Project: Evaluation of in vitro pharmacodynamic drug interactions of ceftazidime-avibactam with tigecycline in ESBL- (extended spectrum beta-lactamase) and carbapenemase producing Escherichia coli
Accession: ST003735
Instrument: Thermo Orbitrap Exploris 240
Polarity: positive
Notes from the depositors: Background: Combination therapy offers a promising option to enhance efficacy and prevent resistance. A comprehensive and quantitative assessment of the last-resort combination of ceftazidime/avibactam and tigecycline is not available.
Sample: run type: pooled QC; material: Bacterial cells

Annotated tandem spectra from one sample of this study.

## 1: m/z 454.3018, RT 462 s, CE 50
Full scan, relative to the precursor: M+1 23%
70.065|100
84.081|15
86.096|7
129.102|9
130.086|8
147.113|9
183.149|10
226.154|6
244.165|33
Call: Ion C22H40N5O5+, likely [M+H]+ of C22H39N5O5; structure open. Class: Polypeptides. (p = 0.99).
Candidates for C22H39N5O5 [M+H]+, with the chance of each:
- CCC(C)C(N)C(=O)N1CCCC1C(=O)N1CCCC1C(=O)NC(CCCCN)C(=O)O (in silico) 0.20
- other 0.80
Peaks:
- m/z 70.065 C4H8N+
- m/z 84.081 C5H10N+
- m/z 86.096 C5H12N+
- m/z 129.102 C6H13N2O+
- m/z 130.086 C6H12NO2+
- m/z 147.113 C6H15N2O2+
- m/z 183.149 C10H19N2O+
- m/z 226.154 C11H20N3O2+
- m/z 244.165 C11H22N3O3+

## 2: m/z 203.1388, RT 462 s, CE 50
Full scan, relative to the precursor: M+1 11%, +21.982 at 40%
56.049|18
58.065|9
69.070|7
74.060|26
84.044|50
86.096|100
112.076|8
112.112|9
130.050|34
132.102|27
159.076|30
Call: Ion C9H19N2O3+, likely [M+H]+ of C9H18N2O3; structure open. Class: Carboxylic acids and derivatives. (p = 0.94).
Peaks:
- m/z 56.049 C3H6N+ loss of C6H13NO3
- m/z 58.065 C3H8N+ loss of C6H11NO3
- m/z 69.070 C5H9+ loss of C4H10N2O3
- m/z 74.060 C3H8NO+ loss of C6H11NO2
- m/z 84.044 C4H6NO+ loss of C5H13NO2
- m/z 86.096 C5H12N+ loss of C4H7NO3
- m/z 112.076 C6H10NO+ loss of C3H9NO2
- m/z 112.112 C7H14N+ loss of C2H5NO3
- m/z 130.050 C5H8NO3+ loss of C4H11N
- m/z 132.102 C6H14NO2+ loss of C3H5NO
- m/z 159.076 C6H11N2O3+ loss of C3H8

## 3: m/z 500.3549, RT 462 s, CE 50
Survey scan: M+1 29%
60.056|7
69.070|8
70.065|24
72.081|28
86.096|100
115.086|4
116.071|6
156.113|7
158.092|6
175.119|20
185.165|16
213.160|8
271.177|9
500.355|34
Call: The ion is C23H46N7O5+. (p = 0.99).
Peaks:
- m/z 69.070 C5H9+
- m/z 70.065 C4H8N+
- m/z 72.081 C4H10N+
- m/z 86.096 C5H12N+
- m/z 115.086 C5H11N2O+
- m/z 116.071 C5H10NO2+
- m/z 156.113 C7H14N3O+
- m/z 158.092 C6H12N3O2+
- m/z 175.119 C6H15N4O2+
- m/z 185.165 C10H21N2O+
- m/z 213.160 C11H21N2O2+
- m/z 271.177 C12H23N4O3+
- m/z 500.355 precursor

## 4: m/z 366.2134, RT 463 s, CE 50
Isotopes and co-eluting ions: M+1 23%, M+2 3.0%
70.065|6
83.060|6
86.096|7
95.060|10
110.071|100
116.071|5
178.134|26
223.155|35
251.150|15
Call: Ion C17H28N5O4+, likely [M+H]+ of C17H27N5O4; structure open. (p = 0.99).
Candidates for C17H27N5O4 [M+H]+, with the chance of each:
- CC(C)CC(NC(=O)C(N)Cc1cnc[nH]1)C(=O)N1CCCC1C(=O)O 0.44
- CCC(C)C(NC(=O)C(N)Cc1cnc[nH]1)C(=O)N1CCCC1C(=O)O 0.16
- other 0.40
Peaks:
- m/z 70.065 C4H8N+
- m/z 83.060 C4H7N2+
- m/z 86.096 C5H12N+
- m/z 95.060 C5H7N2+
- m/z 110.071 C5H8N3+
- m/z 116.071 C5H10NO2+
- m/z 178.134 C10H16N3+ loss of C7H12N2O4
- m/z 223.155 C11H19N4O+ loss of C6H9NO3
- m/z 251.150 C12H19N4O2+ loss of C5H9NO2

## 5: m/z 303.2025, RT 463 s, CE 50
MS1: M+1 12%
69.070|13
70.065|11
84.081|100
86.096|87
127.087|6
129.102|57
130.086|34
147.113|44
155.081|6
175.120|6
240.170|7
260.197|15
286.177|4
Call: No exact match. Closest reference: Lysylvaline, CC(C)C(NC(=O)C(N)CCCCN)C(=O)O ([M+H]+ 246.1812), shifted by +57.0215 (+C2H3NO). Ion C13H27N4O4+, neutral C13H26N4O4. Treat the relationship as a lead only.
Peaks:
- m/z 69.070 C5H9+
- m/z 70.065 C4H8N+
- m/z 84.081 C5H10N+
- m/z 86.096 C5H12N+
- m/z 127.087 C6H11N2O+ loss of C7H16N2O3
- m/z 129.102 C6H13N2O+ loss of C7H14N2O3
- m/z 130.086 C6H12NO2+ loss of C7H15N3O2
- m/z 147.113 C6H15N2O2+ loss of C7H12N2O2
- m/z 240.170 C12H22N3O2+ loss of CH5NO2

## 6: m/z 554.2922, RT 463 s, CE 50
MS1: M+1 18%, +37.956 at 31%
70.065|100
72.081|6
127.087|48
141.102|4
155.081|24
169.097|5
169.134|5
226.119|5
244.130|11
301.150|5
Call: Ion C24H40N7O8+, likely [M+H]+ of C24H39N7O8; structure open. (p = 0.94).
Candidates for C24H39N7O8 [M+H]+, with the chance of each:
- CC(NC(=O)C1CCCN1C(=O)CNC(=O)C(NC(=O)C1CCCN1C(=O)CN)C(C)C)C(=O)NCC(=O)O (in silico) 0.13
- other 0.87
Peaks:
- m/z 70.065 C4H8N+
- m/z 72.081 C4H10N+
- m/z 127.087 C6H11N2O+
- m/z 141.102 C7H13N2O+
- m/z 155.081 C7H11N2O2+
- m/z 169.097 C8H13N2O2+
- m/z 169.134 C9H17N2O+
- m/z 226.119 C10H16N3O3+
- m/z 301.150 C12H21N4O5+

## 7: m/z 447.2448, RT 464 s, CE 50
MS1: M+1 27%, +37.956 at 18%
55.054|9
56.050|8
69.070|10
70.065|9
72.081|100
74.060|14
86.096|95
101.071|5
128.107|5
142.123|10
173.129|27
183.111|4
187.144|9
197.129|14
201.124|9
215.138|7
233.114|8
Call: Ion C19H35N4O8+, likely [M+H]+ of C19H34N4O8; structure open. (p = 1.00).
Candidates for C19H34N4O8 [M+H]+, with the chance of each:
- CCC(C)C(N)C(=O)NC(C(=O)NC(C(=O)NC(CC(=O)O)C(=O)O)C(C)C)C(C)O (in silico) 0.14
- other 0.86
Peaks:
- m/z 55.054 C4H7+
- m/z 56.050 C3H6N+
- m/z 69.070 C5H9+
- m/z 70.065 C4H8N+
- m/z 72.081 C4H10N+
- m/z 74.060 C3H8NO+
- m/z 86.096 C5H12N+
- m/z 101.071 C4H9N2O+
- m/z 128.107 C7H14NO+
- m/z 142.123 C8H16NO+
- m/z 173.129 C8H17N2O2+
- m/z 187.144 C9H19N2O2+
- m/z 197.129 C10H17N2O2+
- m/z 215.138 C10H19N2O3+
- m/z 233.114 C9H17N2O5+

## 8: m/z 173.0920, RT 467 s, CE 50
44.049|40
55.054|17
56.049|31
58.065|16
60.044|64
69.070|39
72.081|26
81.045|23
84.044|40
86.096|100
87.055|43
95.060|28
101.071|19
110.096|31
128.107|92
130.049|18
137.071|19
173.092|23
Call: The ion is C7H13N2O3+. (p = 0.98).
Peaks:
- m/z 44.049 C2H6N+ loss of C5H7NO3
- m/z 55.054 C4H7+ loss of C3H6N2O3
- m/z 56.049 C3H6N+ loss of C4H7NO3
- m/z 58.065 C3H8N+ loss of C4H5NO3
- m/z 60.044 C2H6NO+ loss of C5H7NO2
- m/z 69.070 C5H9+ loss of C2H4N2O3
- m/z 72.081 C4H10N+ loss of C3H3NO3
- m/z 81.045 C4H5N2+ loss of C3H8O3
- m/z 84.044 C4H6NO+ loss of C3H7NO2
- m/z 86.096 C5H12N+ loss of C2HNO3
- m/z 87.055 C3H7N2O+ loss of C4H6O2
- m/z 95.060 C5H7N2+ loss of C2H6O3
- m/z 101.071 C4H9N2O+ loss of C3H4O2
- m/z 130.049 C5H8NO3+ loss of C2H5N
- m/z 137.071 C7H9N2O+ loss of 2 H2O
- m/z 173.092 precursor

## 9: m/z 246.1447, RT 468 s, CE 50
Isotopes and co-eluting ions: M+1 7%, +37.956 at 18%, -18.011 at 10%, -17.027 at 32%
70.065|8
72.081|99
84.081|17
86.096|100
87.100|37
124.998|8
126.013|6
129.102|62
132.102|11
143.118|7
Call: Ion C10H20N3O4+, likely [M+H]+ of C10H19N3O4; structure open. (p = 0.99).
Peaks:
- m/z 70.065 C4H8N+ loss of C6H12N2O4
- m/z 72.081 C4H10N+ loss of C6H10N2O4
- m/z 84.081 C5H10N+ loss of C5H10N2O4
- m/z 86.096 C5H12N+ loss of C5H8N2O4
- m/z 124.998 C4HN2O3+ loss of C6H19NO
- m/z 129.102 C6H13N2O+ loss of C4H7NO3
- m/z 132.102 C6H14NO2+ loss of C4H6N2O2
- m/z 143.118 C7H15N2O+ loss of C3H5NO3

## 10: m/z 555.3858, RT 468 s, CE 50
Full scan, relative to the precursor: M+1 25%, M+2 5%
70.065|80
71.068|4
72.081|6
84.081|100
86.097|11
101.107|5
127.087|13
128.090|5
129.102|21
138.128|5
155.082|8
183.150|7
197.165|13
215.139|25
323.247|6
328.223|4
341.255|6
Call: Ion C27H51N6O6+, likely [M+H]+ of C27H50N6O6; structure open. Class: Polypeptides. (p = 0.98).
Peaks:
- m/z 70.065 C4H8N+
- m/z 72.081 C4H10N+
- m/z 84.081 C5H10N+
- m/z 86.097 C5H12N+
- m/z 101.107 C5H13N2+
- m/z 127.087 C6H11N2O+
- m/z 129.102 C6H13N2O+
- m/z 138.128 C9H16N+
- m/z 155.082 C7H11N2O2+
- m/z 183.150 C10H19N2O+
- m/z 197.165 C11H21N2O+
- m/z 215.139 C10H19N2O3+
- m/z 328.223 C16H30N3O4+

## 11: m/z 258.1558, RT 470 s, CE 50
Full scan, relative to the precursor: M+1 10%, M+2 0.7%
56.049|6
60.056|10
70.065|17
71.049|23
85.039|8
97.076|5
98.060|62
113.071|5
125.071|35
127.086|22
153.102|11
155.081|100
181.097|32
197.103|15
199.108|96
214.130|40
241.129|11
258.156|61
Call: Ion C10H20N5O3+, likely [M+H]+ of C10H19N5O3; structure open. (p = 0.98).
Candidates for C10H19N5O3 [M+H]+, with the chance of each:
- CC(O)C1NC(=O)C(CCCNC(=N)N)NC1=O (in silico) 0.22
- other 0.78
Peaks:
- m/z 56.049 C3H6N+
- m/z 70.065 C4H8N+ loss of C6H12N4O3
- m/z 71.049 C4H7O+ loss of C6H13N5O2
- m/z 85.039 C3H5N2O+ loss of C7H15N3O2
- m/z 97.076 C5H9N2+ loss of C5H11N3O3
- m/z 98.060 C5H8NO+ loss of C5H12N4O2
- m/z 113.071 C5H9N2O+ loss of C5H11N3O2
- m/z 125.071 C6H9N2O+ loss of C4H11N3O2
- m/z 127.086 C6H11N2O+ loss of C4H9N3O2
- m/z 153.102 C8H13N2O+ loss of C2H7N3O2
- m/z 155.081 C7H11N2O2+ loss of C3H9N3O
- m/z 181.097 C9H13N2O2+ loss of CH7N3O
- m/z 197.103 C8H13N4O2+ loss of C2H7NO
- m/z 199.108 C9H15N2O3+ loss of CH5N3
- m/z 214.130 C8H16N5O2+ loss of C2H4O
- m/z 241.129 C10H17N4O3+ loss of NH3
- m/z 258.156 precursor

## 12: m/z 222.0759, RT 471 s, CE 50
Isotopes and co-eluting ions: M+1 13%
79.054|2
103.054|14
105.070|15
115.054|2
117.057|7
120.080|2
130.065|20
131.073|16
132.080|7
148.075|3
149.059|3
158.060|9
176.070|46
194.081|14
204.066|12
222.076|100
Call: Ion C11H12NO4+, likely [M+H]+ of C11H11NO4; structure open. (p = 0.99).
Peaks:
- m/z 79.054 C6H7+ loss of C5H5NO4
- m/z 103.054 C8H7+ loss of C3H5NO4
- m/z 105.070 C8H9+ loss of C3H3NO4
- m/z 115.054 C9H7+ loss of C2H5NO4
- m/z 117.057 C8H7N+•
- m/z 120.080 C8H10N+ loss of C3H2O4
- m/z 130.065 C9H8N+ loss of C2H4O4
- m/z 131.073 C9H9N+•
- m/z 132.080 C9H10N+ loss of C2H2O4
- m/z 148.075 C9H10NO+ loss of C2H2O3
- m/z 149.059 C9H9O2+ loss of C2H3NO2
- m/z 158.060 C10H8NO+ loss of CH2O2 + H2O
- m/z 176.070 C10H10NO2+ loss of CH2O2
- m/z 194.081 C10H12NO3+ loss of CO
- m/z 204.066 C11H10NO3+ loss of H2O
- m/z 222.076 precursor

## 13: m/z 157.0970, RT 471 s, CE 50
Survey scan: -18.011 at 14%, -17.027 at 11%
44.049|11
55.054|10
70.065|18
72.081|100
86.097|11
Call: Ion C7H13N2O2+, likely [M+H]+ of C7H12N2O2; structure open. (p = 0.91).
Peaks:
- m/z 44.049 C2H6N+ loss of C5H7NO2
- m/z 55.054 C4H7+ loss of C3H6N2O2
- m/z 70.065 C4H8N+ loss of C3H5NO2
- m/z 72.081 C4H10N+ loss of C3H3NO2
- m/z 86.097 C5H12N+ loss of C2HNO2

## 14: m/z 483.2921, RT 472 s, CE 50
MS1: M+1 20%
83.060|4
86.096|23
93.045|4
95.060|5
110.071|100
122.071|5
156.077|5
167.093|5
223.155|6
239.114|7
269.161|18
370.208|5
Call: Ion C22H39N6O6+, likely [M+H]+ of C22H38N6O6; structure open. (p = 1.00).
Peaks:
- m/z 83.060 C4H7N2+
- m/z 86.096 C5H12N+
- m/z 93.045 C5H5N2+
- m/z 95.060 C5H7N2+
- m/z 110.071 C5H8N3+
- m/z 122.071 C6H8N3+
- m/z 156.077 C6H10N3O2+
- m/z 167.093 C7H11N4O+
- m/z 223.155 C11H19N4O+
- m/z 239.114 C10H15N4O3+
- m/z 269.161 C12H21N4O3+
- m/z 370.208 C16H28N5O5+ loss of C6H11NO

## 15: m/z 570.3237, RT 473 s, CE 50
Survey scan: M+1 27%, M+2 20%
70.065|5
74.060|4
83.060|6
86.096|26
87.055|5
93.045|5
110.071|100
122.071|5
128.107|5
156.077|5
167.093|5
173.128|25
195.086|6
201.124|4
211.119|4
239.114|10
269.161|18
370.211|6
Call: Ion C25H44N7O8+, likely [M+H]+ of C25H43N7O8; structure open. (p = 1.00).
Peaks:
- m/z 70.065 C4H8N+
- m/z 74.060 C3H8NO+
- m/z 83.060 C4H7N2+
- m/z 86.096 C5H12N+
- m/z 87.055 C3H7N2O+
- m/z 93.045 C5H5N2+
- m/z 110.071 C5H8N3+
- m/z 122.071 C6H8N3+
- m/z 128.107 C7H14NO+
- m/z 156.077 C6H10N3O2+
- m/z 167.093 C7H11N4O+
- m/z 173.128 C8H17N2O2+
- m/z 195.086 C7H15O6+
- m/z 201.124 C9H17N2O3+
- m/z 211.119 C9H15N4O2+
- m/z 239.114 C10H15N4O3+
- m/z 269.161 C12H21N4O3+

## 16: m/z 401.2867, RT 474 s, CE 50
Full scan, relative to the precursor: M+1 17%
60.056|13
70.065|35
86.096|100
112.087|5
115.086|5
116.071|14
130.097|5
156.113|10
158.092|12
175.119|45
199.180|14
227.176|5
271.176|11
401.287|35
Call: isoleucylleucylarginine, CCC(C)C(N)C(=O)NC(CC(C)C)C(=O)NC(CCCN=C(N)N)C(=O)O or a close isomer (C18H36N6O4, [M+H]+). (p = 0.98).
Candidates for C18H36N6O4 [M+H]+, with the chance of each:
- leucylleucylarginine, CC(C)CC(N)C(=O)NC(CC(C)C)C(=O)NC(CCCN=C(N)N)C(=O)O 0.30
- isoleucylleucylarginine, CCC(C)C(N)C(=O)NC(CC(C)C)C(=O)NC(CCCN=C(N)N)C(=O)O 0.04
- leucylisoleucylarginine, CCC(C)C(NC(=O)C(N)CC(C)C)C(=O)NC(CCCN=C(N)N)C(=O)O 0.03
- other 0.63
Peaks:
- m/z 70.065 C4H8N+
- m/z 86.096 C5H12N+
- m/z 112.087 C5H10N3+
- m/z 115.086 C5H11N2O+
- m/z 116.071 C5H10NO2+
- m/z 130.097 C5H12N3O+
- m/z 156.113 C7H14N3O+
- m/z 158.092 C6H12N3O2+
- m/z 175.119 C6H15N4O2+
- m/z 199.180 C11H23N2O+
- m/z 227.176 C12H23N2O2+ loss of C6H14N4O2
- m/z 271.176 C12H23N4O3+ loss of C6H14N2O
- m/z 401.287 precursor

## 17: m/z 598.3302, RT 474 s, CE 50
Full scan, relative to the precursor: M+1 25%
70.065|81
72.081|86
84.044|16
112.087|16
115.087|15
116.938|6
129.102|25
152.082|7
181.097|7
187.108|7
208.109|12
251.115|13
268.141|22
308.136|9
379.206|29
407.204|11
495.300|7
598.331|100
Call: Ion C25H44N9O8+, likely [M+H]+ of C25H43N9O8; structure open. Class: Polypeptides. (p = 0.97).
Candidates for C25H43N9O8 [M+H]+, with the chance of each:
- CC(C)C(NC(=O)CNC(=O)C(CCCNC(=N)N)NC(=O)C1CCC(=O)N1)C(=O)NC(C(=O)NCC(=O)O)C(C)C (in silico) 0.22
- other 0.78
Peaks:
- m/z 70.065 C4H8N+
- m/z 72.081 C4H10N+
- m/z 84.044 C4H6NO+
- m/z 112.087 C5H10N3+
- m/z 115.087 C5H11N2O+
- m/z 129.102 C6H13N2O+
- m/z 152.082 C7H10N3O+
- m/z 181.097 C9H13N2O2+
- m/z 187.108 C8H15N2O3+
- m/z 251.115 C13H17NO4+•
- m/z 268.141 C11H18N5O3+
- m/z 308.136 C14H14N9+
- m/z 407.204 C18H27N6O5+ loss of C7H17N3O3
- m/z 598.331 precursor

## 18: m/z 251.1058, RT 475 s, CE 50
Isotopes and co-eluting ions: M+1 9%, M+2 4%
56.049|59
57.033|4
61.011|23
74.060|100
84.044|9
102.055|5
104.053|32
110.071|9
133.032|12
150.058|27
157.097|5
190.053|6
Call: [M+H]+ of C9H18N2O4S. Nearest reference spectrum Thr-Met, N(C(=O)C(N)C(C)O)C(CCSC)C(=O)O; the fit is partial, so an isomer is as likely.
Peaks:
- m/z 56.049 C3H6N+ loss of C6H13NO4S
- m/z 57.033 C3H5O+ loss of C6H14N2O3S
- m/z 61.011 C2H5S+ loss of C7H14N2O4
- m/z 74.060 C3H8NO+ loss of C6H11NO3S
- m/z 84.044 C4H6NO+ loss of C5H13NO3S
- m/z 102.055 C4H8NO2+ loss of C5H11NO2S
- m/z 104.053 C4H10NS+ loss of C5H9NO4
- m/z 133.032 C5H9O2S+ loss of C4H10N2O2
- m/z 150.058 C5H12NO2S+ loss of C4H7NO2
- m/z 157.097 C7H13N2O2+ loss of C2H6O2S
- m/z 190.053 C7H12NO3S+ loss of C2H7NO

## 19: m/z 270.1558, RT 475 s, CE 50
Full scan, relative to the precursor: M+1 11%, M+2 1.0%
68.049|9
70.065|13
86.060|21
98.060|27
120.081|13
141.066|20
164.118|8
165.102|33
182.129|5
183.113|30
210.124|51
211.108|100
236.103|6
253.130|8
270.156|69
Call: Ion C11H20N5O3+, likely [M+H]+ of C11H19N5O3; structure open. (p = 0.99).
Candidates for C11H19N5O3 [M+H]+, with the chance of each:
- N=C(N)NCCCC1NC(=O)C2CC(O)CN2C1=O (in silico) 0.20
- other 0.80
Peaks:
- m/z 68.049 C4H6N+
- m/z 70.065 C4H8N+
- m/z 86.060 C4H8NO+ loss of C7H12N4O2
- m/z 98.060 C5H8NO+ loss of C6H12N4O2
- m/z 120.081 C8H10N+ loss of C3H10N4O3
- m/z 141.066 C6H9N2O2+ loss of C5H11N3O
- m/z 164.118 C9H14N3+ loss of C2H6N2O3
- m/z 165.102 C9H13N2O+ loss of C2H7N3O2
- m/z 182.129 C9H16N3O+ loss of C2H4N2O2
- m/z 183.113 C9H15N2O2+ loss of C2H5N3O
- m/z 210.124 C10H16N3O2+ loss of CH4N2O
- m/z 211.108 C10H15N2O3+ loss of CH5N3
- m/z 253.130 C11H17N4O3+ loss of NH3
- m/z 270.156 precursor

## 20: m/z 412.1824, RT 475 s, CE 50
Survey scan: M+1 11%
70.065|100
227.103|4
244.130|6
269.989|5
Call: Ion C17H26N5O7+, likely [M+H]+ of C17H25N5O7; structure open. (p = 0.94).
Candidates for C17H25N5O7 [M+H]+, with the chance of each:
- CC(NC(=O)C1CCCN1C(=O)CNC(=O)C1CCC(=O)N1)C(=O)NCC(=O)O (in silico) 0.22
- other 0.78
Peaks:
- m/z 70.065 C4H8N+
- m/z 227.103 C10H15N2O4+ loss of C7H11N3O3
- m/z 244.130 C10H18N3O4+ loss of C7H8N2O3

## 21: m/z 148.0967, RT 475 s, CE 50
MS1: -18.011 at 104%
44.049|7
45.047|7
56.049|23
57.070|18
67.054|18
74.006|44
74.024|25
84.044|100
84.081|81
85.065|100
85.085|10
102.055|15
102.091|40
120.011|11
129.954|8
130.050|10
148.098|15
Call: The ion is C6H14NO3+. (p = 1.00).
Peaks:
- m/z 44.049 C2H6N+ loss of C4H8O3
- m/z 56.049 C3H6N+ loss of C3H8O3
- m/z 57.070 C4H9+ loss of C2H5NO3
- m/z 67.054 C5H7+ loss of CH7NO3
- m/z 74.024 C2H4NO2+ loss of C4H10O
- m/z 84.044 C4H6NO+ loss of C2H8O2
- m/z 84.081 C5H10N+ loss of CH2O2 + H2O
- m/z 85.065 C5H9O+ loss of CH5NO2
- m/z 102.055 C4H8NO2+ loss of C2H6O
- m/z 102.091 C5H12NO+ loss of CH2O2
- m/z 148.098 precursor

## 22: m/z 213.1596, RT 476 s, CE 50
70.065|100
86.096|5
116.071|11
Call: The ion is C11H21N2O2+. (p = 0.99).
Peaks:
- m/z 70.065 C4H8N+ loss of C7H13NO2
- m/z 86.096 C5H12N+ loss of C6H9NO2
- m/z 116.071 C5H10NO2+ loss of C6H11N

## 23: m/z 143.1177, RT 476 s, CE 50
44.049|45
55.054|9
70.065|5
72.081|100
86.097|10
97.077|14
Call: The ion is C7H15N2O+. May be an in-source fragment. (p = 1.00).
Peaks:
- m/z 44.049 C2H6N+ loss of C5H9NO
- m/z 55.054 C4H7+ loss of C3H8N2O
- m/z 70.065 C4H8N+ loss of C3H7NO
- m/z 72.081 C4H10N+ loss of C3H5NO
- m/z 86.097 C5H12N+ loss of C2H3NO
- m/z 97.077 C5H9N2+ loss of C2H6O

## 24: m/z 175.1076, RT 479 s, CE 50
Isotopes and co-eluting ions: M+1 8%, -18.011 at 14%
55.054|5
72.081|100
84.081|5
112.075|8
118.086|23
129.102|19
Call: The ion is C7H15N2O3+. (p = 1.00).
Peaks:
- m/z 55.054 C4H7+ loss of C3H8N2O3
- m/z 72.081 C4H10N+ loss of C3H5NO3
- m/z 84.081 C5H10N+ loss of C2H5NO3
- m/z 112.075 C6H10NO+ loss of CH5NO2
- m/z 118.086 C5H12NO2+ loss of C2H3NO
- m/z 129.102 C6H13N2O+ loss of CH2O2

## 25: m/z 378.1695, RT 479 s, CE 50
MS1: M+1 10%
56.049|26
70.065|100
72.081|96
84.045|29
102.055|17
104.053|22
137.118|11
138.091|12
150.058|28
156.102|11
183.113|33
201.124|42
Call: Ion C15H28N3O6S+, likely [M+H]+ of C15H27N3O6S; structure open. (p = 1.00).
Candidates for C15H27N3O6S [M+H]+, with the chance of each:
- Glu-Val-Met, CSCCC(NC(=O)C(NC(=O)C(N)CCC(=O)O)C(C)C)C(=O)O 0.54
- other 0.46
Peaks:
- m/z 56.049 C3H6N+
- m/z 70.065 C4H8N+
- m/z 72.081 C4H10N+
- m/z 84.045 C4H6NO+
- m/z 102.055 C4H8NO2+
- m/z 104.053 C4H10NS+
- m/z 138.091 C8H12NO+
- m/z 150.058 C5H12NO2S+
- m/z 156.102 C8H14NO2+
- m/z 183.113 C9H15N2O2+ loss of C6H13NO4S
- m/z 201.124 C9H17N2O3+ loss of C6H11NO3S

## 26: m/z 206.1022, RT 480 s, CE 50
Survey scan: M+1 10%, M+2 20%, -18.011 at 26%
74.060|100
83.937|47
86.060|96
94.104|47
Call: The ion is C8H16NO5+. (p = 0.91).
Candidates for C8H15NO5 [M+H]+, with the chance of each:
- CNC1C2OCC(CO)(O2)C(O)C1O 0.06
- CC(=O)N(C)C1C(O)COC(O)C1O (in silico) 0.04
- other 0.90
Peaks:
- m/z 74.060 C3H8NO+ loss of C5H8O4
- m/z 86.060 C4H8NO+ loss of C4H8O4

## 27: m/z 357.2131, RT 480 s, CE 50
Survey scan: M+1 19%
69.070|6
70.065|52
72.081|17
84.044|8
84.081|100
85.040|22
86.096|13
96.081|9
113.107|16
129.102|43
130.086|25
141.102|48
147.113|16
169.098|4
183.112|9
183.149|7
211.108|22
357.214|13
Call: Ion C16H29N4O5+, likely [M+H]+ of C16H28N4O5; structure open. (p = 0.73).
Candidates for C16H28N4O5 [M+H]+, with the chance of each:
- PyroGlu-Val-Lys, CC(C)C(NC(=O)C1CCC(=O)N1)C(=O)NC(CCCCN)C(=O)O 0.26
- other 0.74
Peaks:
- m/z 69.070 C5H9+
- m/z 70.065 C4H8N+
- m/z 72.081 C4H10N+
- m/z 84.044 C4H6NO+
- m/z 84.081 C5H10N+
- m/z 85.040 C3H5N2O+
- m/z 86.096 C5H12N+
- m/z 96.081 C6H10N+
- m/z 113.107 C6H13N2+
- m/z 129.102 C6H13N2O+
- m/z 130.086 C6H12NO2+
- m/z 141.102 C7H13N2O+
- m/z 147.113 C6H15N2O2+
- m/z 169.098 C8H13N2O2+ loss of C8H16N2O3
- m/z 183.112 C9H15N2O2+ loss of C7H14N2O3
- m/z 183.149 C10H19N2O+ loss of C6H10N2O4
- m/z 211.108 C10H15N2O3+ loss of C6H14N2O2
- m/z 357.214 precursor

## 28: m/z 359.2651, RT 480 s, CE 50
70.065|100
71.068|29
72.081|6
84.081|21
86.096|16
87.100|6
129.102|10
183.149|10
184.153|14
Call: Ion C17H35N4O4+, likely [M+H]+ of C17H34N4O4; structure open. (p = 0.99).
Peaks:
- m/z 70.065 C4H8N+
- m/z 72.081 C4H10N+
- m/z 84.081 C5H10N+
- m/z 86.096 C5H12N+
- m/z 129.102 C6H13N2O+
- m/z 183.149 C10H19N2O+ loss of C7H16N2O3

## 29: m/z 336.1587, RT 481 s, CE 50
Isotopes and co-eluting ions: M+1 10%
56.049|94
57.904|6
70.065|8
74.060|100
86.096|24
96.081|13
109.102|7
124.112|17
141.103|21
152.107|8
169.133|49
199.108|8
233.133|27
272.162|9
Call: Ion C13H26N3O5S+, likely [M+H]+ of C13H25N3O5S; structure open. (p = 0.99).
Peaks:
- m/z 56.049 C3H6N+
- m/z 70.065 C4H8N+
- m/z 74.060 C3H8NO+
- m/z 86.096 C5H12N+
- m/z 96.081 C6H10N+
- m/z 109.102 C8H13+
- m/z 124.112 C8H14N+
- m/z 141.103 C7H13N2O+ loss of C6H13NO4S
- m/z 152.107 C9H14NO+ loss of C4H12N2O4S
- m/z 169.133 C9H17N2O+ loss of C4H9NO4S
- m/z 199.108 C9H15N2O3+ loss of C4H11NO2S
- m/z 233.133 C10H21N2O2S+ loss of C3H5NO3
